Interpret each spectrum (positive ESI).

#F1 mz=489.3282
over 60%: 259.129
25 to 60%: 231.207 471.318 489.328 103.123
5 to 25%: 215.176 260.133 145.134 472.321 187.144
Likely formula C23H44N4O7 ([M+H]+, ion C23H45N4O7+). Likely class: Fatty Acyls. (p = 0.98). tR 209 s.
Peak assignments: 489.328 precursor | 471.318 C23H43N4O6+ (H2O lost) | 259.129 C11H19N2O5+ | 231.207 C12H27N2O2+ | 215.176 C11H23N2O2+ | 187.144 C9H19N2O2+ | 145.134 C7H17N2O+ | 103.123 C5H15N2+

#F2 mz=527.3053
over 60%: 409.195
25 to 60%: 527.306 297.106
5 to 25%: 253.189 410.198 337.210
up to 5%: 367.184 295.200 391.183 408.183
Likely formula C23H44N4O8 ([M+Na]+, ion C23H44N4NaO8+). Likely class: Fatty Acyls. Another ion of the same compound would help confirm this. (p = 0.93). tR 212 s.
Peak assignments: 527.306 precursor | 409.195 C18H30N2NaO7+ (C5H14N2O lost) | 337.210 C16H30N2NaO4+ (C7H14N2O4 lost) | 297.106 C11H18N2NaO6+ | 295.200 C14H28N2NaO3+ | 253.189 C12H26N2NaO2+

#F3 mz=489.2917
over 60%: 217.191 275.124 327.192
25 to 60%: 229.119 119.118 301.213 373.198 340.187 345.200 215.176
Likely formula C22H40N4O8 ([M+H]+, ion C22H41N4O8+). Likely class: Fatty Acyls. (p = 0.99). tR 225 s.
Peak assignments: 373.198 C17H29N2O7+ (C5H12N2O lost) | 340.187 C16H26N3O5+ (C6H15NO3 lost) | 327.192 C16H27N2O5+ (C6H14N2O3 lost) | 301.213 C15H29N2O4+ (C7H12N2O4 lost) | 275.124 C11H19N2O6+ | 229.119 C10H17N2O4+ | 217.191 C11H25N2O2+ | 215.176 C11H23N2O2+ | 119.118 C5H15N2O+

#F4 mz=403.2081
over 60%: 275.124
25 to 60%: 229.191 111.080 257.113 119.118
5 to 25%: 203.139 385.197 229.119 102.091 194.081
Likely formula C18H30N2O8 ([M+H]+, ion C18H31N2O8+). (p = 0.98). tR 226 s.
Peak assignments: 385.197 C18H29N2O7+ (H2O lost) | 275.124 C11H19N2O6+ (C7H12O2 lost) | 257.113 C11H17N2O5+ (C7H14O3 lost) | 229.191 C12H25N2O2+ (C6H6O6 lost) | 229.119 C10H17N2O4+ (C8H14O4 lost) | 203.139 C9H19N2O3+ | 194.081 C10H12NO3+ | 119.118 C5H15N2O+ | 111.080 C7H11O+ | 102.091 C5H12NO+

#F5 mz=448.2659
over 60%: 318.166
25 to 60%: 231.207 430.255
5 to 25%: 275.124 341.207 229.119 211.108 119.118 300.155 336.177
Likely formula C20H37N3O8 ([M+H]+, ion C20H38N3O8+). (p = 0.99). tR 229 s.
Peak assignments: 430.255 C20H36N3O7+ (H2O lost) | 341.207 C17H29N2O5+ (C3H9NO3 lost) | 336.177 C13H26N3O7+ (C7H12O lost) | 318.166 C13H24N3O6+ (C7H14O2 lost) | 300.155 C13H22N3O5+ (C7H16O3 lost) | 275.124 C11H19N2O6+ (C9H19NO2 lost) | 231.207 C12H27N2O2+ | 229.119 C10H17N2O4+ | 211.108 C10H15N2O3+ | 119.118 C5H15N2O+

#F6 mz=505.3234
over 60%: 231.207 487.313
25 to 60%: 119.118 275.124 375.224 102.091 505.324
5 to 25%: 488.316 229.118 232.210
Likely formula C23H44N4O8 ([M+H]+, ion C23H45N4O8+). Likely class: Fatty Acyls. (p = 1.00). tR 231 s.
Peak assignments: 505.324 precursor | 487.313 C23H43N4O7+ (H2O lost) | 375.224 C16H31N4O6+ (C7H14O2 lost) | 275.124 C11H19N2O6+ | 231.207 C12H27N2O2+ | 229.118 C10H17N2O4+ | 119.118 C5H15N2O+ | 102.091 C5H12NO+

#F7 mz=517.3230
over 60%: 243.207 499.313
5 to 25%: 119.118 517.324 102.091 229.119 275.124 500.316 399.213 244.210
Likely formula C24H44N4O8 ([M+H]+, ion C24H45N4O8+). Likely class: Fatty Acyls. (p = 1.00). tR 235 s.
Peak assignments: 517.324 precursor | 499.313 C24H43N4O7+ (H2O lost) | 399.213 C19H31N2O7+ (C5H14N2O lost) | 275.124 C11H19N2O6+ | 243.207 C13H27N2O2+ | 229.119 C10H17N2O4+ | 119.118 C5H15N2O+ | 102.091 C5H12NO+

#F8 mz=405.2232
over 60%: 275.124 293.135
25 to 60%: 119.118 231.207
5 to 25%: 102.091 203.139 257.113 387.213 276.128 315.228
Likely formula C18H32N2O8 ([M+H]+, ion C18H33N2O8+). Likely class: Fatty Acyls. (p = 1.00). tR 247 s.
Peak assignments: 387.213 C18H31N2O7+ (H2O lost) | 315.228 C16H31N2O4+ (C2H2O4 lost) | 293.135 C11H21N2O7+ (C7H12O lost) | 275.124 C11H19N2O6+ (C7H14O2 lost) | 257.113 C11H17N2O5+ (C7H16O3 lost) | 231.207 C12H27N2O2+ (C6H6O6 lost) | 203.139 C9H19N2O3+ | 119.118 C5H15N2O+ | 102.091 C5H12NO+

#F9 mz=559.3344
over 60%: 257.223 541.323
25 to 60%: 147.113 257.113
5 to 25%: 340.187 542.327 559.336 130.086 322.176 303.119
Likely formula C26H46N4O9 ([M+H]+, ion C26H47N4O9+). (p = 0.98). tR 261 s.
Peak assignments: 559.336 precursor | 541.323 C26H45N4O8+ (H2O lost) | 340.187 C16H26N3O5+ | 322.176 C16H24N3O4+ | 303.119 C12H19N2O7+ | 257.223 C14H29N2O2+ | 257.113 C11H17N2O5+ | 147.113 C6H15N2O2+ | 130.086 C6H12NO2+

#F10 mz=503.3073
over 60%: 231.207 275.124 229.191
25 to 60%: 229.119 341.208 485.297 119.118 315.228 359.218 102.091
Likely formula C23H42N4O8 ([M+H]+, ion C23H43N4O8+). Likely class: Fatty Acyls. (p = 0.99). tR 263 s.
Peak assignments: 485.297 C23H41N4O7+ (H2O lost) | 359.218 C17H31N2O6+ (C6H12N2O2 lost) | 341.208 C17H29N2O5+ (C6H14N2O3 lost) | 315.228 C16H31N2O4+ (C7H12N2O4 lost) | 275.124 C11H19N2O6+ | 231.207 C12H27N2O2+ | 229.191 C12H25N2O2+ | 229.119 C10H17N2O4+ | 119.118 C5H15N2O+ | 102.091 C5H12NO+

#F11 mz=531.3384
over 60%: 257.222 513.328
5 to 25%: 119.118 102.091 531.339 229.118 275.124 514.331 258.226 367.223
Likely formula C25H46N4O8 ([M+H]+, ion C25H47N4O8+). Likely class: Fatty Acyls. (p = 0.99). tR 264 s.
Peak assignments: 531.339 precursor | 513.328 C25H45N4O7+ (H2O lost) | 367.223 C19H31N2O5+ (C6H16N2O3 lost) | 275.124 C11H19N2O6+ | 257.222 C14H29N2O2+ | 229.118 C10H17N2O4+ | 119.118 C5H15N2O+ | 102.091 C5H12NO+

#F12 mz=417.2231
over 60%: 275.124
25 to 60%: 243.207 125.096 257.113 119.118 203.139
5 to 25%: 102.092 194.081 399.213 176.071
Likely formula C19H32N2O8 ([M+H]+, ion C19H33N2O8+). Likely class: Fatty Acyls. (p = 0.98). tR 269 s.
Candidates for C19H32N2O8 [M+H]+, with the chance of each: CCCCCC=CC(=O)N(O)CCCCCNC(=O)CC(O)(CC(=O)O)C(=O)O (in silico): 0.10 | other: 0.90
Peak assignments: 399.213 C19H31N2O7+ (H2O lost) | 275.124 C11H19N2O6+ (C8H14O2 lost) | 257.113 C11H17N2O5+ (C8H16O3 lost) | 243.207 C13H27N2O2+ (C6H6O6 lost) | 203.139 C9H19N2O3+ | 194.081 C10H12NO3+ | 176.071 C10H10NO2+ | 125.096 C8H13O+ | 119.118 C5H15N2O+ | 102.092 C5H12NO+

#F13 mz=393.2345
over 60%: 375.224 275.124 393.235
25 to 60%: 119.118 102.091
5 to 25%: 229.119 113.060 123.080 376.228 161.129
Best formula C16H32N4O7 as [M+H]+; not identified further. tR 273 s.
Peak assignments: 393.235 precursor | 375.224 C16H31N4O6+ (H2O lost) | 275.124 C11H19N2O6+ (C5H14N2O lost) | 229.119 C10H17N2O4+ (C6H16N2O3 lost) | 161.129 C7H17N2O2+ | 123.080 C8H11O+ | 119.118 C5H15N2O+ | 113.060 C6H9O2+ | 102.091 C5H12NO+

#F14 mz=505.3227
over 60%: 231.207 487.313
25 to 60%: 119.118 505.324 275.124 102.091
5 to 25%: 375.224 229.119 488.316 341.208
Likely formula C23H44N4O8 ([M+H]+, ion C23H45N4O8+). Likely class: Fatty Acyls. (p = 1.00). tR 273 s.
Peak assignments: 505.324 precursor | 487.313 C23H43N4O7+ (H2O lost) | 375.224 C16H31N4O6+ (C7H14O2 lost) | 341.208 C17H29N2O5+ (C6H16N2O3 lost) | 275.124 C11H19N2O6+ | 231.207 C12H27N2O2+ | 229.119 C10H17N2O4+ | 119.118 C5H15N2O+ | 102.091 C5H12NO+

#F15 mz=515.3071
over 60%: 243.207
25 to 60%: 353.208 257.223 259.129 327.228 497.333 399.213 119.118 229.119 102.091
Likely formula C24H42N4O8 ([M+H]+, ion C24H43N4O8+). Likely class: Fatty Acyls. (p = 0.95). tR 276 s.
Peak assignments: 399.213 C19H31N2O7+ (C5H12N2O lost) | 353.208 C18H29N2O5+ (C6H14N2O3 lost) | 327.228 C17H31N2O4+ (C7H12N2O4 lost) | 259.129 C11H19N2O5+ | 257.223 C14H29N2O2+ | 243.207 C13H27N2O2+ | 229.119 C10H17N2O4+ | 119.118 C5H15N2O+ | 102.091 C5H12NO+

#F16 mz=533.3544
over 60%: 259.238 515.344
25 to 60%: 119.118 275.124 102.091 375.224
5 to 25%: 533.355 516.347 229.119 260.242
Likely formula C25H48N4O8 ([M+H]+, ion C25H49N4O8+). Likely class: Fatty Acyls. (p = 1.00). tR 279 s.
Peak assignments: 533.355 precursor | 515.344 C25H47N4O7+ (H2O lost) | 375.224 C16H31N4O6+ (C9H18O2 lost) | 275.124 C11H19N2O6+ | 259.238 C14H31N2O2+ | 229.119 C10H17N2O4+ | 119.118 C5H15N2O+ | 102.091 C5H12NO+

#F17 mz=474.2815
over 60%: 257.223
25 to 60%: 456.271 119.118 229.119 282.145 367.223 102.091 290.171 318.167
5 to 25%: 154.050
Likely formula C22H39N3O8 ([M+H]+, ion C22H40N3O8+). (p = 0.95). tR 282 s.
Peak assignments: 456.271 C22H38N3O7+ (H2O lost) | 367.223 C19H31N2O5+ (C3H9NO3 lost) | 318.167 C13H24N3O6+ (C9H16O2 lost) | 290.171 C12H24N3O5+ (C10H16O3 lost) | 282.145 C13H20N3O4+ (C9H20O4 lost) | 257.223 C14H29N2O2+ | 229.119 C10H17N2O4+ | 154.050 C7H8NO3+ | 119.118 C5H15N2O+ | 102.091 C5H12NO+

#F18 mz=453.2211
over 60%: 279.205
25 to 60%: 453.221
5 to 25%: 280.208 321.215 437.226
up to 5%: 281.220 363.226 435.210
Likely formula C20H34N2O8 ([M+Na]+, ion C20H34N2NaO8+). (p = 0.96). tR 296 s.
Peak assignments: 453.221 precursor | 321.215 C16H30N2NaO3+ (C4H4O5 lost) | 281.220 C14H30N2NaO2+ (C6H4O6 lost) | 279.205 C14H28N2NaO2+ (C6H6O6 lost)

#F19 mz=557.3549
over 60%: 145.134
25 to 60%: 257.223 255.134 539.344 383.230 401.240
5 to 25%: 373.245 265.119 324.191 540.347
Likely formula C27H48N4O8 ([M+H]+, ion C27H49N4O8+). Likely class: Fatty Acyls. (p = 0.98). tR 300 s.
Peak assignments: 539.344 C27H47N4O7+ (H2O lost) | 401.240 C18H33N4O6+ (C9H16O2 lost) | 383.230 C18H31N4O5+ (C9H18O3 lost) | 373.245 C17H33N4O5+ (C10H16O3 lost) | 324.191 C16H26N3O4+ | 265.119 C13H17N2O4+ | 257.223 C14H29N2O2+ | 255.134 C12H19N2O4+ | 145.134 C7H17N2O+

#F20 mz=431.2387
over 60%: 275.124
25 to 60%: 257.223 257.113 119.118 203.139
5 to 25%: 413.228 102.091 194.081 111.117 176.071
Likely formula C20H34N2O8 ([M+H]+, ion C20H35N2O8+). (p = 0.97). tR 303 s.
Peak assignments: 413.228 C20H33N2O7+ (H2O lost) | 275.124 C11H19N2O6+ (C9H16O2 lost) | 257.223 C14H29N2O2+ (C6H6O6 lost) | 257.113 C11H17N2O5+ (C9H18O3 lost) | 203.139 C9H19N2O3+ | 194.081 C10H12NO3+ | 176.071 C10H10NO2+ | 119.118 C5H15N2O+ | 111.117 C8H15+ | 102.091 C5H12NO+

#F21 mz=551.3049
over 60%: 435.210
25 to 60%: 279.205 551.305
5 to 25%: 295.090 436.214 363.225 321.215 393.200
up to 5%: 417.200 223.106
No annotation. tR 305 s.

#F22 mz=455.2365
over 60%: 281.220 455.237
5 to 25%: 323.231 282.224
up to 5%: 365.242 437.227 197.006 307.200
Likely formula C20H36N2O8 ([M+Na]+, ion C20H36N2NaO8+). (p = 0.97). tR 307 s.
Peak assignments: 455.237 precursor | 323.231 C16H32N2NaO3+ (C4H4O5 lost) | 281.220 C14H30N2NaO2+ (C6H6O6 lost)

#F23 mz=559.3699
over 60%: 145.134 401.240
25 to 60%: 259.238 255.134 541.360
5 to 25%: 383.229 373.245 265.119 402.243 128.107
Likely formula C27H50N4O8 ([M+H]+, ion C27H51N4O8+). Likely class: Fatty Acyls. (p = 0.99). tR 308 s.
Peak assignments: 541.360 C27H49N4O7+ (H2O lost) | 401.240 C18H33N4O6+ (C9H18O2 lost) | 383.229 C18H31N4O5+ (C9H20O3 lost) | 373.245 C17H33N4O5+ (C10H18O3 lost) | 265.119 C13H17N2O4+ | 259.238 C14H31N2O2+ | 255.134 C12H19N2O4+ | 145.134 C7H17N2O+ | 128.107 C7H14NO+

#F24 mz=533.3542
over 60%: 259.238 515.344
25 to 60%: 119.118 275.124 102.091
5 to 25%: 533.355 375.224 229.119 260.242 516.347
Likely formula C25H48N4O8 ([M+H]+, ion C25H49N4O8+). Likely class: Fatty Acyls. (p = 1.00). tR 311 s.
Peak assignments: 533.355 precursor | 515.344 C25H47N4O7+ (H2O lost) | 375.224 C16H31N4O6+ (C9H18O2 lost) | 275.124 C11H19N2O6+ | 259.238 C14H31N2O2+ | 229.119 C10H17N2O4+ | 119.118 C5H15N2O+ | 102.091 C5H12NO+

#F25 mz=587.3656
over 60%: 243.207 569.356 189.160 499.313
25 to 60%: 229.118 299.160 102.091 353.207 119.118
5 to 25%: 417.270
Likely formula C28H50N4O9 ([M+H]+, ion C28H51N4O9+). Likely class: Fatty Acyls. (p = 0.99). tR 312 s.
Candidates for C28H50N4O9 [M+H]+, with the chance of each: CCCCCC=CC(=O)N(O)CCCCCNC(=O)CC(O)(CC(=O)NCCCCCN(O)C(=O)CCC)C(=O)O (in silico): 0.10 | other: 0.90
Peak assignments: 569.356 C28H49N4O8+ (H2O lost) | 499.313 C24H43N4O7+ (C4H8O2 lost) | 417.270 C19H37N4O6+ (C9H14O3 lost) | 353.207 C18H29N2O5+ | 299.160 C14H23N2O5+ | 243.207 C13H27N2O2+ | 229.118 C10H17N2O4+ | 189.160 C9H21N2O2+ | 119.118 C5H15N2O+ | 102.091 C5H12NO+

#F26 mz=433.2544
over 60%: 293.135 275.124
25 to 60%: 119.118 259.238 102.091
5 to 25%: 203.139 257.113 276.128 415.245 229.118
Likely formula C20H36N2O8 ([M+H]+, ion C20H37N2O8+). (p = 1.00). tR 314 s.
Peak assignments: 415.245 C20H35N2O7+ (H2O lost) | 293.135 C11H21N2O7+ (C9H16O lost) | 275.124 C11H19N2O6+ (C9H18O2 lost) | 259.238 C14H31N2O2+ (C6H6O6 lost) | 257.113 C11H17N2O5+ (C9H20O3 lost) | 229.118 C10H17N2O4+ | 203.139 C9H19N2O3+ | 119.118 C5H15N2O+ | 102.091 C5H12NO+

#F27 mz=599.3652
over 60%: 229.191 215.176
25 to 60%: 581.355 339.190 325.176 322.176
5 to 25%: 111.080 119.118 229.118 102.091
Likely formula C29H50N4O9 ([M+H]+, ion C29H51N4O9+). Likely class: Fatty Acyls. (p = 0.98). tR 317 s.
Peak assignments: 581.355 C29H49N4O8+ (H2O lost) | 339.190 C17H27N2O5+ | 325.176 C16H25N2O5+ | 322.176 C16H24N3O4+ | 229.191 C12H25N2O2+ | 229.118 C10H17N2O4+ | 215.176 C11H23N2O2+ | 119.118 C5H15N2O+ | 111.080 C7H11O+ | 102.091 C5H12NO+

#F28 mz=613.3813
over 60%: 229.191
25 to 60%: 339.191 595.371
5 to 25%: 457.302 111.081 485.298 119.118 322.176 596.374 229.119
Likely formula C30H52N4O9 ([M+H]+, ion C30H53N4O9+). Likely class: Fatty Acyls. (p = 0.99). tR 339 s.
Peak assignments: 595.371 C30H51N4O8+ (H2O lost) | 485.298 C23H41N4O7+ (C7H12O2 lost) | 457.302 C22H41N4O6+ (C8H12O3 lost) | 339.191 C17H27N2O5+ | 322.176 C16H24N3O4+ | 229.191 C12H25N2O2+ | 229.119 C10H17N2O4+ | 119.118 C5H15N2O+ | 111.081 C7H11O+

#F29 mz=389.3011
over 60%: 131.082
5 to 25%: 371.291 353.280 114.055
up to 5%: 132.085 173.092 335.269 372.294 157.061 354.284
Likely formula C20H40N2O5 ([M+H]+, ion C20H41N2O5+). Likely class: Carboxylic acids and derivatives. (p = 0.99). tR 342 s.
Peak assignments: 371.291 C20H39N2O4+ (H2O lost) | 353.280 C20H37N2O3+ (2 H2O lost) | 131.082 C5H11N2O2+ | 114.055 C5H8NO2+

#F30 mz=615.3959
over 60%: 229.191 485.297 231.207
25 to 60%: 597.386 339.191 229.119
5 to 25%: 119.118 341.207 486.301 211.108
Likely formula C30H54N4O9 ([M+H]+, ion C30H55N4O9+). Likely class: Fatty Acyls. (p = 0.98). tR 342 s.
Peak assignments: 597.386 C30H53N4O8+ (H2O lost) | 485.297 C23H41N4O7+ (C7H14O2 lost) | 341.207 C17H29N2O5+ | 339.191 C17H27N2O5+ | 231.207 C12H27N2O2+ | 229.191 C12H25N2O2+ | 229.119 C10H17N2O4+ | 211.108 C10H15N2O3+ | 119.118 C5H15N2O+

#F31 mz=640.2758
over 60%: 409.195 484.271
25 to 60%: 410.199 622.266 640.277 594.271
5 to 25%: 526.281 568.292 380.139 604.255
Best formula C34H40F2N3O5P as [M+H]+; not identified further. tR 351 s.
Peak assignments: 640.277 precursor | 622.266 C34H39F2N3O4P+ (H2O lost) | 604.255 C34H37F2N3O3P+ (2 H2O lost) | 594.271 C33H39F2N3O3P+ (CH2O2 lost)

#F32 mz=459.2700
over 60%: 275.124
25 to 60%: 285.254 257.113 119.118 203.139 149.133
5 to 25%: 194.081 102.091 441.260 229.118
Likely formula C22H38N2O8 ([M+H]+, ion C22H39N2O8+). (p = 0.95). tR 354 s.
Peak assignments: 441.260 C22H37N2O7+ (H2O lost) | 285.254 C16H33N2O2+ (C6H6O6 lost) | 275.124 C11H19N2O6+ (C11H20O2 lost) | 257.113 C11H17N2O5+ | 229.118 C10H17N2O4+ | 203.139 C9H19N2O3+ | 194.081 C10H12NO3+ | 149.133 C11H17+ | 119.118 C5H15N2O+ | 102.091 C5H12NO+

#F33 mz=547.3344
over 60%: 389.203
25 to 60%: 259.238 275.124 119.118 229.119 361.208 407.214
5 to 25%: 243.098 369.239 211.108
Likely formula C25H46N4O9 ([M+H]+, ion C25H47N4O9+). Likely class: Fatty Acyls. (p = 1.00). tR 356 s.
Peak assignments: 407.214 C16H31N4O8+ (C9H16O lost) | 389.203 C16H29N4O7+ (C9H18O2 lost) | 369.239 C19H33N2O5+ (C6H14N2O4 lost) | 361.208 C15H29N4O6+ (C10H18O3 lost) | 275.124 C11H19N2O6+ | 259.238 C14H31N2O2+ | 243.098 C10H15N2O5+ | 229.119 C10H17N2O4+ | 211.108 C10H15N2O3+ | 119.118 C5H15N2O+

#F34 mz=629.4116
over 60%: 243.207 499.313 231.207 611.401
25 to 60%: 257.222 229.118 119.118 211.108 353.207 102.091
Likely formula C31H56N4O9 ([M+H]+, ion C31H57N4O9+). Likely class: Fatty Acyls. (p = 0.98). tR 368 s.
Peak assignments: 611.401 C31H55N4O8+ (H2O lost) | 499.313 C24H43N4O7+ (C7H14O2 lost) | 353.207 C18H29N2O5+ | 257.222 C14H29N2O2+ | 243.207 C13H27N2O2+ | 231.207 C12H27N2O2+ | 229.118 C10H17N2O4+ | 211.108 C10H15N2O3+ | 119.118 C5H15N2O+ | 102.091 C5H12NO+

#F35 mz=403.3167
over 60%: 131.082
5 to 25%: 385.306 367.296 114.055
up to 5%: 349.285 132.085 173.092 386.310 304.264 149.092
Likely formula C21H42N2O5 ([M+H]+, ion C21H43N2O5+). Likely class: Carboxylic acids and derivatives. (p = 0.99). tR 369 s.
Peak assignments: 385.306 C21H41N2O4+ (H2O lost) | 367.296 C21H39N2O3+ (2 H2O lost) | 131.082 C5H11N2O2+ | 114.055 C5H8NO2+

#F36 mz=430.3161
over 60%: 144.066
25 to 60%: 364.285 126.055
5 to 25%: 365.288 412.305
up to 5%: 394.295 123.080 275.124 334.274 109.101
Composition C23H44NO6+; not identified further. (p = 1.00). tR 377 s.
Peak assignments: 412.305 C23H42NO5+ (H2O lost) | 394.295 C23H40NO4+ (2 H2O lost) | 364.285 C22H38NO3+ (CH6O3 lost) | 144.066 C6H10NO3+ | 126.055 C6H8NO2+ | 123.080 C8H11O+

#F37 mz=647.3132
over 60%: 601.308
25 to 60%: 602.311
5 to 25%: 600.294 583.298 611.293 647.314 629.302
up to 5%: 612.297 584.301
Ion C30H41F2N8O6+; neutral C30H40F2N8O6, RDBE 14; structure open. tR 379 s.
Peak assignments: 647.314 precursor | 629.302 C30H39F2N8O5+ (H2O lost) | 611.293 C30H37F2N8O4+ (2 H2O lost) | 601.308 C29H39F2N8O4+ (CH2O2 lost) | 600.294 C29H39FN7O6+ (CH2FN lost) | 583.298 C28H39N8O6+ (C2H2F2 lost)

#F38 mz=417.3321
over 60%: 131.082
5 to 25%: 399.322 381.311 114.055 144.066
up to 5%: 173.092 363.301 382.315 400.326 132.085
Likely formula C22H44N2O5 ([M+H]+, ion C22H45N2O5+). Likely class: Carboxylic acids and derivatives. (p = 0.98). tR 383 s.
Peak assignments: 399.322 C22H43N2O4+ (H2O lost) | 381.311 C22H41N2O3+ (2 H2O lost) | 144.066 C6H10NO3+ | 131.082 C5H11N2O2+ | 114.055 C5H8NO2+

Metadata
Organism: Bacillus sp. OV752
Mass spectrometer: Q Exactive
Study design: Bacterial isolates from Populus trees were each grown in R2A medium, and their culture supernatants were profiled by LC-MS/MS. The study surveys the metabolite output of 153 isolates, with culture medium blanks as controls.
Medium: R2A
Strain: Bacillus sp. OV752
Extract: methanol-water (1:1)
Material: culture supernatant
Method: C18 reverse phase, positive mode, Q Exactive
Title: Populus trees 153 microbial isolates
Tags: Populus tree, Plant-microbiome
